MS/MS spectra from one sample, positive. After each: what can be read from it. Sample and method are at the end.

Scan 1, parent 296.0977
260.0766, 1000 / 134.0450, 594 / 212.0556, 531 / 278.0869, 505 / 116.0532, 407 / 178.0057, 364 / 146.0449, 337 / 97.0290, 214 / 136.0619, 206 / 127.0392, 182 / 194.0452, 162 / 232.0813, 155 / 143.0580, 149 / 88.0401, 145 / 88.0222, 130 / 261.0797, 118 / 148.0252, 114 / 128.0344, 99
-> C10H18NO9+; most likely C10H17NO9 as [M+H]+. No structure assigned. Class: Carboxylic acids and derivatives. Confidence 0.93. tR 7.3 min.
Candidates for C10H17NO9 [M+H]+, with the chance of each: 26% O=C(O)CC(NCC(=O)C(O)C(O)C(O)CO)C(=O)O | 6% O=C(O)CC(NCC1(O)OC(CO)C(O)C1O)C(=O)O | 68% something else

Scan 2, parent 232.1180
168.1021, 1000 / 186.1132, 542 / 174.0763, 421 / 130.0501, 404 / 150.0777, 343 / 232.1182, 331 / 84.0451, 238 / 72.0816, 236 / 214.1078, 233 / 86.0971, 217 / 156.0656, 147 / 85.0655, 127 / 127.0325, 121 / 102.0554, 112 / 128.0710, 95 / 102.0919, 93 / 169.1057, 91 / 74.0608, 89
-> C10H18NO5+; most likely C10H17NO5 as [M+H]+. No structure assigned. Class: Carboxylic acids and derivatives. Confidence 0.98. tR 7.1 min.
Candidates for C10H17NO5 [M+H]+, with the chance of each: 13% CC(=O)CC(C)NC(CCC(=O)O)C(=O)O (in silico) | 3% CCC(=O)C(C)NC(CCC(=O)O)C(=O)O (in silico) | 84% something else

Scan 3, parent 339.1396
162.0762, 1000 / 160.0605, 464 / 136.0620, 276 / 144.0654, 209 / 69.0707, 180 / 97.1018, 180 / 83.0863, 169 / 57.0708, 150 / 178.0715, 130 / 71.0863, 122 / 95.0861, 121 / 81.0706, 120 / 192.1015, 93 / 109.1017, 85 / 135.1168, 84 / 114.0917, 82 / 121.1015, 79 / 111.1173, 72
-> Composition C12H23N2O9+; not identified further. This ion alone may not settle the call. Confidence 0.97. tR 6.7 min.

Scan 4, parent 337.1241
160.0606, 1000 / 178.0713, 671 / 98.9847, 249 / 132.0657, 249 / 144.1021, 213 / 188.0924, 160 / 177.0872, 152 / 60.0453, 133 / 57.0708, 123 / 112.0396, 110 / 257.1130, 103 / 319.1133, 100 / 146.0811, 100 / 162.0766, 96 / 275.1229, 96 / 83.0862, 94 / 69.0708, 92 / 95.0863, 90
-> Composition C12H21N2O9+; not identified further. This ion alone may not settle the call. Confidence 0.95. tR 7.2 min.

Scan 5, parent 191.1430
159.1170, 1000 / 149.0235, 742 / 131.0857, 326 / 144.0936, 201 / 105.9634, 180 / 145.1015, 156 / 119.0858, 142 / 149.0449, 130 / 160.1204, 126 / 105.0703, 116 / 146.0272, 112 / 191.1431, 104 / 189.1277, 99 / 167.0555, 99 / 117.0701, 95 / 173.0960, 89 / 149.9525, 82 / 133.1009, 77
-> Fragment formulas: 159.1170 C12H15+, 145.1015 C11H13+, 131.0857 C10H11+, 119.0858 C9H11+. Composition C13H19O+; not identified further. Confidence 0.93. tR 6.7 min.

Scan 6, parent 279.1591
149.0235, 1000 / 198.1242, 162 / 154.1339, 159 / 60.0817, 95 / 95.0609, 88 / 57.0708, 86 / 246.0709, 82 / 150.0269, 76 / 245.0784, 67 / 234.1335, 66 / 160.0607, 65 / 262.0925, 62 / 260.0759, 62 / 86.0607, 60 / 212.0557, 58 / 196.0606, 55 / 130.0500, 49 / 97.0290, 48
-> Composition C16H23O4+; not identified further. Confidence 1.00. tR 7.2 min.
Candidates for C16H22O4 [M+H]+, with the chance of each: 20% Dibutyl phthalate, CCCCOC(=O)c1ccccc1C(=O)OCCCC | 5% Diisobutyl phthalate, CC(C)COC(=O)c1ccccc1C(=O)OCC(C)C | 5% Octyl hydrogen phthalate, CCCCCCCCOC(=O)c1ccccc1C(=O)O | 70% something else

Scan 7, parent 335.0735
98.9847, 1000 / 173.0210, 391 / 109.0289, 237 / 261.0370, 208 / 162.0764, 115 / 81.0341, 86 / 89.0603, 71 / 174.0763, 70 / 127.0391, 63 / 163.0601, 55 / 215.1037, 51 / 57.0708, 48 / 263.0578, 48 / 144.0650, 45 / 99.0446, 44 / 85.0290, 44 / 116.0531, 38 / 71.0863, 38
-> C9H20O11P+; most likely C9H19O11P as [M+H]+. No structure assigned. Class: Glycerophospholipids. Confidence 0.96. tR 6.3 min.
Candidates for C9H19O11P [M+H]+, with the chance of each: 24% Glycerylphosphoinositol, O=P(O)(OCC(O)CO)OC1C(O)C(O)C(O)C(O)C1O | 4% O=P(O)(OCC(O)CO)OC1OC(CO)C(O)C(O)C1O | 3% O=P(O)(OC(CO)CO)OC1C(O)C(O)C(O)C(O)C1O (in silico) | 69% something else

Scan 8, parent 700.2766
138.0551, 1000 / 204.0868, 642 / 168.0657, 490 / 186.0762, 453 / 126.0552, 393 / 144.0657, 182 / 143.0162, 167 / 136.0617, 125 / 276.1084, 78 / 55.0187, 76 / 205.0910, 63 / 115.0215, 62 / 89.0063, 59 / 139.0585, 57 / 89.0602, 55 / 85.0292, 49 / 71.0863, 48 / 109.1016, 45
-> Composition C27H46N3O18+; not identified further. Class: Organooxygen compounds. Confidence 1.00. tR 6.2 min.

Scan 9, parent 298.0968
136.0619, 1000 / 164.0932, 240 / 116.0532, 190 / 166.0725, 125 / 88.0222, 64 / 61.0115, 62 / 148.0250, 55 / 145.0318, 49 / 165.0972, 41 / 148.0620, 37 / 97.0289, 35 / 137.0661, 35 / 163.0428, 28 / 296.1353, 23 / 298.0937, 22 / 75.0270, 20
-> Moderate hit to 5'-methylthioadenosine, S(C)CC1OC(n2cnc3c(N)ncnc32)C(O)C1O; C11H15N5O3S as [M+H]+. The formula is firmer than the structure. Belongs to 5-deoxyribonucleosides. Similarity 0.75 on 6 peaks. tR 6.1 min.

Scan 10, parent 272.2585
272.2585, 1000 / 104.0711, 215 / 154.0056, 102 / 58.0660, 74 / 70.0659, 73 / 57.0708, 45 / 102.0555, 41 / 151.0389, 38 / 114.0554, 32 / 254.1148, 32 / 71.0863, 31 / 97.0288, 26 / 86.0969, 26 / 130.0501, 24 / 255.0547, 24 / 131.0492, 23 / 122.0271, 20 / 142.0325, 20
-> Composition C16H34NO2+; not identified further. Class: Carboxylic acids and derivatives. Confidence 0.95. tR 7.4 min.
Candidates for C16H33NO2 [M+H]+, with the chance of each: 25% 2-(Dodecyldimethylammonio)acetate, CCCCCCCCCCCC[N+](C)(C)CC(=O)[O-] | 4% delmopinol, CCCC(CCC)CCCC1COCCN1CCO | 71% something else

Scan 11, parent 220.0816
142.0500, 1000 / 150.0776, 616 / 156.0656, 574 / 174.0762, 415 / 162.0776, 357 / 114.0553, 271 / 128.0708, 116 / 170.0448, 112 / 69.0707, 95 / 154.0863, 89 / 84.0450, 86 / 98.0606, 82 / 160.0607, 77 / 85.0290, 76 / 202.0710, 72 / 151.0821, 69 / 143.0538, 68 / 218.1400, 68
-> C8H14NO6+; most likely C8H13NO6 as [M+H]+. No structure assigned. Class: Carboxylic acids and derivatives. Confidence 1.00. tR 7.0 min.
Candidates for C8H13NO6 [M+H]+, with the chance of each: 15% 2-[(2-methoxyacetyl)amino]pentanedioic acid, COCC(=O)NC(CCC(=O)O)C(=O)O | 3% COC(=O)CNC(CCC(=O)O)C(=O)O (in silico) | 82% something else

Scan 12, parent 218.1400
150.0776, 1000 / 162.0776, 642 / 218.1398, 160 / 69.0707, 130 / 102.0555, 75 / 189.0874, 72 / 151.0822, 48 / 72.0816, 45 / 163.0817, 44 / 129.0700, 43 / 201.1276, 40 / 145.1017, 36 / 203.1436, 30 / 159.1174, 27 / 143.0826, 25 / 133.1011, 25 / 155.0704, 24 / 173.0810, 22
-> C11H16N5+; most likely C11H15N5 as [M+H]+. No structure assigned. Confidence 0.95. tR 6.7 min.
Candidates for C11H15N5 [M+H]+, with the chance of each: 38% 9-methyl-N-(3-methylbut-2-enyl)purin-6-amine, CC(C)=CCNc1ncnc2c1ncn2C | 17% CC(C)=CCNc1ncnc2c1cnn2C | 4% N-methyl-N-(3-methylbut-2-enyl)-7H-purin-6-amine, CC(C)=CCN(C)c1ncnc2nc[nH]c12 | 3% 7-methyl-N-(3-methylbut-2-enyl)purin-6-amine, CC(C)=CCNc1ncnc2ncn(C)c12 | 38% something else

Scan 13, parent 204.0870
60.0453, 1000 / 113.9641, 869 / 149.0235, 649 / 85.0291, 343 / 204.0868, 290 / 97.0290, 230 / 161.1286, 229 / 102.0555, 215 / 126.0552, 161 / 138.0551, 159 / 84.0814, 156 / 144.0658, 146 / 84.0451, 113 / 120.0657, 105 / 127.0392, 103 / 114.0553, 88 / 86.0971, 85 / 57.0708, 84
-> Assigned ions: 138.0551 C7H8NO2+, 126.0552 C6H8NO2+, 102.0555 C4H8NO2+, 97.0290 C5H5O2+, 85.0291 C4H5O2+, 60.0453 C2H6NO+. Composition C8H14NO5+; not identified further. Confidence 0.99. tR 6.1 min.

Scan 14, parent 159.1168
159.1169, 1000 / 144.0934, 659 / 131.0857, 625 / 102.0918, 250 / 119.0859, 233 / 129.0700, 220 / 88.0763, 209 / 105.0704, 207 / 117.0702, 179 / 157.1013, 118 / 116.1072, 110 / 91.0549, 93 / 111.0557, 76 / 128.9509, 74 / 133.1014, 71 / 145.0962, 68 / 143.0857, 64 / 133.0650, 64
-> Fragment formulas: 131.0857 C10H11+, 129.0700 C10H9+, 119.0859 C9H11+, 117.0702 C9H9+, 105.0704 C8H9+, 91.0549 C7H7+. Composition C12H15+; not identified further. Confidence 0.97. tR 6.7 min.

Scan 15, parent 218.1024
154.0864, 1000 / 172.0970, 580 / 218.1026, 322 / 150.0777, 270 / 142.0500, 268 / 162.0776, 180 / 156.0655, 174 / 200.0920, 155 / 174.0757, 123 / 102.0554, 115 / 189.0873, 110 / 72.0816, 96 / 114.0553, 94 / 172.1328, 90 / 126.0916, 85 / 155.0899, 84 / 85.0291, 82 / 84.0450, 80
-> C9H16NO5+; most likely C9H15NO5 as [M+H]+. No structure assigned. Class: Carboxylic acids and derivatives. Confidence 0.95. tR 7.1 min.

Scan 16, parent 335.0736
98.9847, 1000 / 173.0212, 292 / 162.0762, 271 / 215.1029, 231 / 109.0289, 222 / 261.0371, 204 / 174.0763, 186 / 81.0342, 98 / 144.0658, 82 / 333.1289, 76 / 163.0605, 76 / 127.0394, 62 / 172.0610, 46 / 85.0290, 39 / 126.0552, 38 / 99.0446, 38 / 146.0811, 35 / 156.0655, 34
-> C9H20O11P+; most likely C9H19O11P as [M+H]+. No structure assigned. Class: Glycerophospholipids. Confidence 0.94. tR 6.8 min.
Candidates for C9H19O11P [M+H]+, with the chance of each: 24% Glycerylphosphoinositol, O=P(O)(OCC(O)CO)OC1C(O)C(O)C(O)C(O)C1O | 4% O=P(O)(OCC(O)CO)OC1OC(CO)C(O)C(O)C1O | 3% O=P(O)(OC(CO)CO)OC1C(O)C(O)C(O)C(O)C1O (in silico) | 69% something else

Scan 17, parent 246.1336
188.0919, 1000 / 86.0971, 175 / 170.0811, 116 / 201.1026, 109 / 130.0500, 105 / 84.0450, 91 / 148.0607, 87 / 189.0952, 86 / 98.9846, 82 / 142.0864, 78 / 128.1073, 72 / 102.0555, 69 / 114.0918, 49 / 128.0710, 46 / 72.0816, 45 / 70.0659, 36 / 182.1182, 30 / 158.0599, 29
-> C11H20NO5+; most likely C11H19NO5 as [M+H]+. No structure assigned. Class: Carboxylic acids and derivatives. Confidence 0.99. tR 6.9 min.
Candidates for C11H19NO5 [M+H]+, with the chance of each: 9% CC(=O)CC(C)(C)NC(CCC(=O)O)C(=O)O (in silico) | 7% CCC(CC(C)=O)NC(CCC(=O)O)C(=O)O (in silico) | 84% something else

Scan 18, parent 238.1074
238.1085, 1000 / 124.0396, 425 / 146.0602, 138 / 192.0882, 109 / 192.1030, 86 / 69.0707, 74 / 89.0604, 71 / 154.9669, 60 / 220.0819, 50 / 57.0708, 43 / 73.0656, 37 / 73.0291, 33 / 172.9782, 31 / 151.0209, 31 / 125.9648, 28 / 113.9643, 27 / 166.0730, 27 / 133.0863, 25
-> Composition C12H16NO4+; not identified further. Confidence 0.95. tR 6.9 min.

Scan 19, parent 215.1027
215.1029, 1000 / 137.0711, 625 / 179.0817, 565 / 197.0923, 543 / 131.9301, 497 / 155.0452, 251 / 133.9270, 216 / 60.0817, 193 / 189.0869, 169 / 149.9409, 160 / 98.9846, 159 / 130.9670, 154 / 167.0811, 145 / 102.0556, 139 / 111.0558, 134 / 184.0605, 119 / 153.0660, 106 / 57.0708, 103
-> Fragment formulas: 197.0923 C9H13N2O3+, 189.0869 C7H13N2O4+, 179.0817 C9H11N2O2+, 155.0452 C6H7N2O3+, 137.0711 C7H9N2O+, 60.0817 C3H10N+. C9H15N2O4+; most likely C9H14N2O4 as [M+H]+. No structure assigned. Confidence 0.95. tR 7.0 min.

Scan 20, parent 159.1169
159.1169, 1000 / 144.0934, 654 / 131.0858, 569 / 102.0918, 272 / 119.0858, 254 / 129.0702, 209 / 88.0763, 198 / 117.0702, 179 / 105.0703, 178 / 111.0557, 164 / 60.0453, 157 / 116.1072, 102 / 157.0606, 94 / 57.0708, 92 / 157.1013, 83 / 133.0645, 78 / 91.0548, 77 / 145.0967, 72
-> Fragment formulas: 131.0858 C10H11+, 129.0702 C10H9+, 119.0858 C9H11+, 117.0702 C9H9+. Composition C12H15+; not identified further. Confidence 0.97. tR 6.2 min.

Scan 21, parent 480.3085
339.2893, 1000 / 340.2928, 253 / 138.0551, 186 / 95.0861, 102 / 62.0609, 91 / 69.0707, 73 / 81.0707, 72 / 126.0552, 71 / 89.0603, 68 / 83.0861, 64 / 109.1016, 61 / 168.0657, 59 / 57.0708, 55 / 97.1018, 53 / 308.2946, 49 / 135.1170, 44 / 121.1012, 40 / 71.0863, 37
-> lysophosphatidylethanolamine; LPE 18:1; C23H46NO7P; [M+H]+. tR 6.6 min.

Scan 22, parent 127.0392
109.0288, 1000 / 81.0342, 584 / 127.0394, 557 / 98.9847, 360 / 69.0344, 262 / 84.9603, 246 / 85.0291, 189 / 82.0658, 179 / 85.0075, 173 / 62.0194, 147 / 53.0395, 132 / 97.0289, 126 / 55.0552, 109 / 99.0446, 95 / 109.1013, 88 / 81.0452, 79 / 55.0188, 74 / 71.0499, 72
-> Composition C6H7O3+; not identified further. Confidence 1.00. tR 7.0 min.

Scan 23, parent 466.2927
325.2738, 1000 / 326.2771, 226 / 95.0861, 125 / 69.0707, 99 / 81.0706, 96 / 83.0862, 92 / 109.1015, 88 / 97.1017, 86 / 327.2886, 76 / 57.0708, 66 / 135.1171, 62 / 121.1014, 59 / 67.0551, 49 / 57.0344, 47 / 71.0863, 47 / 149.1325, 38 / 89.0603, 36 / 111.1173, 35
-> [M+H]+ of LPE 17:1, C22H44NO7P (rule-based lipid annotation). tR 6.6 min.

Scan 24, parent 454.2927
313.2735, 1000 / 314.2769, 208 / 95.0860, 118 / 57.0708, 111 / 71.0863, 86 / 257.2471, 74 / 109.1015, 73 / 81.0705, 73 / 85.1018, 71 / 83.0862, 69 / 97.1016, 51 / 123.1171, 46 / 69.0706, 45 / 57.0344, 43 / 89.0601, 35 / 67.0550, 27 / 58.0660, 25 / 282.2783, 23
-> Assigned ions: 109.1015 C8H13+, 95.0860 C7H11+, 71.0863 C5H11+, 57.0708 C4H9+. LPE 16:0, C21H44NO7P, [M+H]+; lysophosphatidylethanolamine by its class-specific fragments. tR 6.6 min.

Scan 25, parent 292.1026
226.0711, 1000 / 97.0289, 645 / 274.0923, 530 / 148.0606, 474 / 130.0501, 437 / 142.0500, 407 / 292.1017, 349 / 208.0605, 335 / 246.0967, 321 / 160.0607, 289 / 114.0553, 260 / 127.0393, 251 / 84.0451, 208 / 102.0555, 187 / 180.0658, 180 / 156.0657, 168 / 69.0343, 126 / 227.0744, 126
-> Composition C11H18NO8+; not identified further. Class: Carboxylic acids and derivatives. Confidence 1.00. tR 7.4 min.

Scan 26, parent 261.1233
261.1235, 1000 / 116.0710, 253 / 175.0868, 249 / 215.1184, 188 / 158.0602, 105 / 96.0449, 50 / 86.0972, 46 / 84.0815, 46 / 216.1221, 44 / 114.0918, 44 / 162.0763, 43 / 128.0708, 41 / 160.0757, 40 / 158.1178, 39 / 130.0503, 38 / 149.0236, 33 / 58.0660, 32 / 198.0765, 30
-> C14H17N2O3+; most likely C14H16N2O3 as [M+H]+. No structure assigned. Confidence 0.80. tR 7.1 min.
Candidates for C14H16N2O3 [M+H]+, with the chance of each: 13% CC1(C)NC(C(=O)O)CC12C(O)=Nc1ccccc12 (in silico) | 5% CCC1NC(C(=O)O)CC12C(=O)Nc1ccccc12 (in silico) | 82% something else

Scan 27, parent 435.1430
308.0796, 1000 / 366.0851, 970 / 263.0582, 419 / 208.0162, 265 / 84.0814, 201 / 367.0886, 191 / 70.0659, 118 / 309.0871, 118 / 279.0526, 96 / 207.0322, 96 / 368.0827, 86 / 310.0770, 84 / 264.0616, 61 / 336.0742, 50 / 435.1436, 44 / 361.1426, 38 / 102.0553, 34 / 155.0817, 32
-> [M+H]+ of C20H23ClN4O5; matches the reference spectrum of Cn1cc(C2=NC(C)(C(=O)NC(C(=O)O)C3CCCN3)CO2)c2c(O)cc(Cl)cc21. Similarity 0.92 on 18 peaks. tR 7.4 min.

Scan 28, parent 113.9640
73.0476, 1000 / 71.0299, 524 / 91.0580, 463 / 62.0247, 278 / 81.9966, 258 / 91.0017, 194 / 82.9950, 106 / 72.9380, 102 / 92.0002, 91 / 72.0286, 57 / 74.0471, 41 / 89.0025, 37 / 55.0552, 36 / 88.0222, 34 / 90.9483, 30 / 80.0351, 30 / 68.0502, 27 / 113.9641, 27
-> No annotation. tR 6.6 min.

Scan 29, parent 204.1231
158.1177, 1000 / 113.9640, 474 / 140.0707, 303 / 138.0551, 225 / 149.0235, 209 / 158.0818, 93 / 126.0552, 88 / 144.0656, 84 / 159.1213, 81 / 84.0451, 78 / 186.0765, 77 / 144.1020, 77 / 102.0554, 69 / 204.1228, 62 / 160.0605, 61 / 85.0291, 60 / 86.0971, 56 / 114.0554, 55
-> Composition C9H18NO4+; not identified further. Class: Carboxylic acids and derivatives. Confidence 1.00. tR 7.4 min.

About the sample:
Sample origin: Streptomyces nojiriensis
MS platform: Q Exactive HF
Sample: strain: JCM 3382; genotype: wild type; material: culture extract; genome: CP071139
Data set: LC-MS/MS analaysis of Streptomyces nojiriensis JCM 3382 for secondary metabolite screening
Tags: Streptomyces nojiriensis JCM 3382, antibiotics, nojirimycin, biosynthetic gene cluster, secondary metabolism, comparative genomics
Repository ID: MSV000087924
